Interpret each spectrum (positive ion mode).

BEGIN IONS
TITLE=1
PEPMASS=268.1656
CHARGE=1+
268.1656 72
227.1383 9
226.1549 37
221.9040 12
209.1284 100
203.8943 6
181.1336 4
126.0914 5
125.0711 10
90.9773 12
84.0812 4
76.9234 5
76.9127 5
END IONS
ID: Main product ions: 226.1549 C11H20N3O2+, 209.1284 C11H17N2O2+, 125.0711 C6H9N2O+. Likely formula C13H21N3O3 ([M+H]+, ion C13H22N3O3+). tR 2.5 min.
Ranked candidates for C13H21N3O3 [M+H]+: CC(=O)NCCCCC1NC(=O)C2CCCN2C1=O (in silico) (0.21) | other (0.79)

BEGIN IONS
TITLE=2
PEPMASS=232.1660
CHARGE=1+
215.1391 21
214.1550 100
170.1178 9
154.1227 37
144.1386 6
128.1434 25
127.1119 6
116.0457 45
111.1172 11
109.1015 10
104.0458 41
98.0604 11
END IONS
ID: Fragment formulas: 214.1550 C10H20N3O2+, 154.1227 C9H16NO+, 116.0457 C3H6N3O2+. Likely formula C10H21N3O3 ([M+H]+, ion C10H22N3O3+). tR 3.6 min.

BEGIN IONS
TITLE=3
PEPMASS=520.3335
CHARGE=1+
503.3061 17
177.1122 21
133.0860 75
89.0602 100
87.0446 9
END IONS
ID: Assigned ions: 503.3061 C22H47O12+, 177.1122 C8H17O4+, 133.0860 C6H13O3+, 89.0602 C4H9O2+, 87.0446 C4H7O2+. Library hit: undecaethylene glycol; C22H46O12; [M+NH4]+; C(COCCOCCO)OCCOCCOCCOCCOCCOCCOCCOCCO. tR 3.5 min.

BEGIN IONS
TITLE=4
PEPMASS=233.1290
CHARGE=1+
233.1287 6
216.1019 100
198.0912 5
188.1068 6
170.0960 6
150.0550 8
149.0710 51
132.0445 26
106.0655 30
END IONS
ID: Likely formula C13H16N2O2 ([M+H]+, ion C13H17N2O2+). tR 4.6 min.
Ranked candidates for C13H16N2O2 [M+H]+: NC(=O)c1ccccc1NCC1CCCC1=O (in silico) (0.12) | other (0.88)

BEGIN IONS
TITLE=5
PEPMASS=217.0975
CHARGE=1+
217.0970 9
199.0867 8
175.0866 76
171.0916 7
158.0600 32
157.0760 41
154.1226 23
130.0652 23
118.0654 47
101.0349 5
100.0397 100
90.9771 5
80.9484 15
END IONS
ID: Composition C12H13N2O2+; not identified further. tR 3.7 min.

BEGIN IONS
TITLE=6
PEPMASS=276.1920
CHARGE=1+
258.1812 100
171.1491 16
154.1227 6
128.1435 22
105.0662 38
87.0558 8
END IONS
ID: Ion formula probably C12H26N3O4+. tR 3.7 min.

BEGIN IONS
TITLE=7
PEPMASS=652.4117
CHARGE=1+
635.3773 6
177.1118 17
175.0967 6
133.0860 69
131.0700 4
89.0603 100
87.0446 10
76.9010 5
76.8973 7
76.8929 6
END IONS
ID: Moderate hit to HO-PEG14-OH, OCCOCCOCCOCCOCCOCCOCCOCCOCCOCCOCCOCCOCCOCCO; C28H58O15 as [M+NH4]+. The formula is firmer than the structure. tR 3.8 min.

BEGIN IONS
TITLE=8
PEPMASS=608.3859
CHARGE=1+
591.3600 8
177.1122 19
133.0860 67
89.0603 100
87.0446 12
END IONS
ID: C26H54O14, [M+NH4]+: HO-PEG13-OH or an isomer (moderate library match). OCCOCCOCCOCCOCCOCCOCCOCCOCCOCCOCCOCCOCCO. tR 3.7 min.

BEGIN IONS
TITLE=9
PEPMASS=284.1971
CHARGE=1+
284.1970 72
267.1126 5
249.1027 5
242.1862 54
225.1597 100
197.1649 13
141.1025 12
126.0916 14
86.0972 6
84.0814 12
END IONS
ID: Likely formula C14H25N3O3 ([M+H]+, ion C14H26N3O3+). tR 3.2 min.
Ranked candidates for C14H25N3O3 [M+H]+: CC(=O)NCCCCC1NC(=O)C(CC(C)C)NC1=O (in silico) (0.13) | other (0.87)

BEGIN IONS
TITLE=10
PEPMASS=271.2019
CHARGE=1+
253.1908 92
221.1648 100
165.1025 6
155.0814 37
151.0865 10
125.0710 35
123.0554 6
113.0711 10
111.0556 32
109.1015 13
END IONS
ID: Ion formula probably C14H27N2O3+. Another ion of the same compound would help confirm this. tR 4.2 min.

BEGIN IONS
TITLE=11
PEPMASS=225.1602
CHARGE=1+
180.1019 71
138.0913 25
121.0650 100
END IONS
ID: Main product ions: 180.1019 C10H14NO2+, 121.0650 C8H9O+. Composition C12H21N2O2+; not identified further. tR 2.8 min.
Ranked candidates for C12H17NO2 [M+NH4]+: C4 0 N-Acyl Tyramine, CCCC(=O)NCCc1ccc(O)cc1 (0.20) | other (0.80)

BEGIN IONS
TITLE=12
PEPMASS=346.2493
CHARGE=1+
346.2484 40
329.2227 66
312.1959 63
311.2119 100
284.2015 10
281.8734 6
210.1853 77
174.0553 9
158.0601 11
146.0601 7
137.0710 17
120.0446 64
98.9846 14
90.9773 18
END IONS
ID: Composition C20H32N3O2+; not identified further. tR 5.8 min.

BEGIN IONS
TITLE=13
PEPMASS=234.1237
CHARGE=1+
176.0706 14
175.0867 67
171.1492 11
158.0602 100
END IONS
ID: Ion formula probably C12H16N3O2+. tR 3.1 min.

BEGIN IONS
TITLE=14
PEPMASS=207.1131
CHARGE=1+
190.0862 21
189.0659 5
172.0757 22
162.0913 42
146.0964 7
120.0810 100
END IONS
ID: Assigned ions: 162.0913 C10H12NO+, 120.0810 C8H10N+. Composition C11H15N2O2+; not identified further. tR 3.1 min.

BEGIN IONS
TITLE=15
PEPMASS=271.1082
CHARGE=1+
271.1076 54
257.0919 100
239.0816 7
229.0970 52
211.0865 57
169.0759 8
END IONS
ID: Fragments: 257.0919 C14H13N2O3+, 211.0865 C13H11N2O+. Likely formula C15H14N2O3 ([M+H]+, ion C15H15N2O3+). tR 4.9 min.
Ranked candidates for C15H14N2O3 [M+H]+: Sphecoline C, COC(=O)c1cc2c([nH]c3ccccc32)c(C(C)O)n1 (0.14) | COC(=O)c1cc2c([nH]c3ccccc32)c(CCO)n1 (in silico) (0.04) | other (0.82)

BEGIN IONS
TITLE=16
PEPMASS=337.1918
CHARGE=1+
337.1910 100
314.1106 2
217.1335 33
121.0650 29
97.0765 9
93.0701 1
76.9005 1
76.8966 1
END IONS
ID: Fragment formulas: 217.1335 C13H17N2O+, 121.0650 C8H9O+. Composition C21H25N2O2+; not identified further. tR 3.5 min.

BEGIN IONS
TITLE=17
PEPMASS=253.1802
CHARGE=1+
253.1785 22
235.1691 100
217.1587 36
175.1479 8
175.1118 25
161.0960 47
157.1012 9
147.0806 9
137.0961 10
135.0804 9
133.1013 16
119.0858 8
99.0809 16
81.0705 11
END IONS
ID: Composition C15H25O3+; not identified further. tR 4.0 min.

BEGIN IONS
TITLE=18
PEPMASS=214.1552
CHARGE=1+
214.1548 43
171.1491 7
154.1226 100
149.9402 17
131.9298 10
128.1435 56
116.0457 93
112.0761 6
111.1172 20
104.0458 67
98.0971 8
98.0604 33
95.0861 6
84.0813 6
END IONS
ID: Composition C10H20N3O2+; not identified further. tR 3.6 min.

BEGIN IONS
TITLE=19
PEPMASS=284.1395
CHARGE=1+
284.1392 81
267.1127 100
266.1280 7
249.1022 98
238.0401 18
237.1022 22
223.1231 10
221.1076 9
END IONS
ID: Likely formula C16H17N3O2 ([M+H]+, ion C16H18N3O2+). tR 3.0 min.

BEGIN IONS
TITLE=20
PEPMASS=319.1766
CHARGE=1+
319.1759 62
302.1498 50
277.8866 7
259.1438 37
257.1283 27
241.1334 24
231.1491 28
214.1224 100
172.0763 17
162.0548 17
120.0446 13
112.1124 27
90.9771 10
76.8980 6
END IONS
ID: Fragment formulas: 302.1498 C16H20N3O3+, 259.1438 C15H19N2O2+, 231.1491 C14H19N2O+, 214.1224 C14H16NO+. Composition C16H23N4O3+; not identified further. tR 4.0 min.

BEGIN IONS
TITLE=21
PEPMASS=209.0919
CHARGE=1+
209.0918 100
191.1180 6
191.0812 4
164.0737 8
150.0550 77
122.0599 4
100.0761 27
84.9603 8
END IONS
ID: Composition C10H13N2O3+; not identified further. tR 0.8 min.

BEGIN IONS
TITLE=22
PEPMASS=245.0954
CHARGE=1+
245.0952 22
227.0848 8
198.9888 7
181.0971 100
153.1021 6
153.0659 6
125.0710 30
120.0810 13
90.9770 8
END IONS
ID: Likely formula C10H16N2O3S ([M+H]+, ion C10H17N2O3S+). tR 0.8 min.
Ranked candidates for C10H16N2O3S [M+H]+: Cyclo(L-Pro-OMet), C[S+]([O-])CCC1NC(=O)C2CCCN2C1=O (0.24) | other (0.76)

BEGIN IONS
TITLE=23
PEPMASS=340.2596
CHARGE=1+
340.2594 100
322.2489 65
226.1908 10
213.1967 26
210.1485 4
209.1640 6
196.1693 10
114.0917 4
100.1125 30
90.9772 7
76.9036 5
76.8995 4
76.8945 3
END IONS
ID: Likely formula C18H33N3O3 ([M+H]+, ion C18H34N3O3+). tR 3.3 min.
Ranked candidates for C18H33N3O3 [M+H]+: O=C1CCCCCNC(=O)CCCCC(=O)NCCCCCCN1 (in silico) (0.17) | O=C1CCCCCNC(=O)CCCCCNC(=O)CCCCCN1 (0.12) | other (0.71)

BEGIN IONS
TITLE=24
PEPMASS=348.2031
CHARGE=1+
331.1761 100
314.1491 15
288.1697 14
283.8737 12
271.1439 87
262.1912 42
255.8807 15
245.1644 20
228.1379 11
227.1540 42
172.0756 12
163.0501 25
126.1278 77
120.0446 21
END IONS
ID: Assigned ions: 331.1761 C17H23N4O3+, 271.1439 C16H19N2O2+, 262.1912 C15H24N3O+, 126.1278 C8H16N+. Ion formula probably C17H26N5O3+. tR 4.4 min.

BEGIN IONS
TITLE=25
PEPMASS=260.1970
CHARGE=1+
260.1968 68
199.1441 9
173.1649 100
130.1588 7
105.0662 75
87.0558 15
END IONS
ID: Level 4: C12H25N3O3 | [M+H]+. tR 5.7 min.

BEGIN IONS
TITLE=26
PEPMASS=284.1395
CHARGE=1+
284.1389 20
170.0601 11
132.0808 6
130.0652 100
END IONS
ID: [M+H]+, C16H17N3O2, O=C1NC(Cc2c[nH]c3ccccc23)C(=O)N2CCCC12, cyclo(L-Trp-L-Pro) [level 2]. tR 3.9 min.

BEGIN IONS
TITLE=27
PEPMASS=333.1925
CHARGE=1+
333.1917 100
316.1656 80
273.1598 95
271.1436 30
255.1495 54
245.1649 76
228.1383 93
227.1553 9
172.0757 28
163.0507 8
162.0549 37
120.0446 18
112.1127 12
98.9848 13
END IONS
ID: Ion formula probably C17H25N4O3+. tR 4.4 min.

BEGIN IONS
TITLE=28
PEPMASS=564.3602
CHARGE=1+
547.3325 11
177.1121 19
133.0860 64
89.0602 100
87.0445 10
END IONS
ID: The precursor loses H3N (ammonia) to 547.3325. [M+NH4]+ of dodecaethylene glycol (C24H50O13); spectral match. OCCOCCOCCOCCOCCOCCOCCOCCOCCOCCOCCOCCO. tR 3.6 min.

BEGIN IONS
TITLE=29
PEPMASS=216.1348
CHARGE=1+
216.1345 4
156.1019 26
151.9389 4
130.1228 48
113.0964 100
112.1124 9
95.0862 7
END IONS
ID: Assigned ions: 130.1228 C7H16NO+, 113.0964 C7H13O+. Likely formula C9H17N3O3 ([M+H]+, ion C9H18N3O3+). tR 3.3 min.

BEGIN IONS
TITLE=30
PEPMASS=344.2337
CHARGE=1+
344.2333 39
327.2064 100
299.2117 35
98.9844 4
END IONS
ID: Likely formula C20H29N3O2 ([M+H]+, ion C20H30N3O2+). tR 5.4 min.

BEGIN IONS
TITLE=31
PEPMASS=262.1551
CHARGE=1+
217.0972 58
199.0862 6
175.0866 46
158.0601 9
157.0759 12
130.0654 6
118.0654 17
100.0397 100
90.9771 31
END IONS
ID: Ion formula probably C14H20N3O2+. Another ion of the same compound would help confirm this. tR 3.7 min.

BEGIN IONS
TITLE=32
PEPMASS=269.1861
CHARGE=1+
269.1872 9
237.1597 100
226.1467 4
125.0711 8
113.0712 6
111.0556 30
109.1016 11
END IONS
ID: Ion formula probably C14H25N2O3+. tR 4.3 min.

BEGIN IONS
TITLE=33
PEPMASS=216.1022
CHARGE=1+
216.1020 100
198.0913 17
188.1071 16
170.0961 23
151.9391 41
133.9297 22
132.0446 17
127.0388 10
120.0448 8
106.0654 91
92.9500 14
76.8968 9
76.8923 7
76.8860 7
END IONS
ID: Composition C13H14NO2+; not identified further. tR 4.6 min.

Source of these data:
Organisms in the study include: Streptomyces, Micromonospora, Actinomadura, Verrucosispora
MS platform: Q Exactive
Preparation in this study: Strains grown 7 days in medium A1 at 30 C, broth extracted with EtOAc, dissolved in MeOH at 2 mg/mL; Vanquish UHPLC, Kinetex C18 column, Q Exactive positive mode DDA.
Time: 7 days
Strain: PTE-052
Method: Q Exactive, C18, positive mode
Extract: ethyl acetate
Material: bacterial culture crude extract
Medium: medium A1
Data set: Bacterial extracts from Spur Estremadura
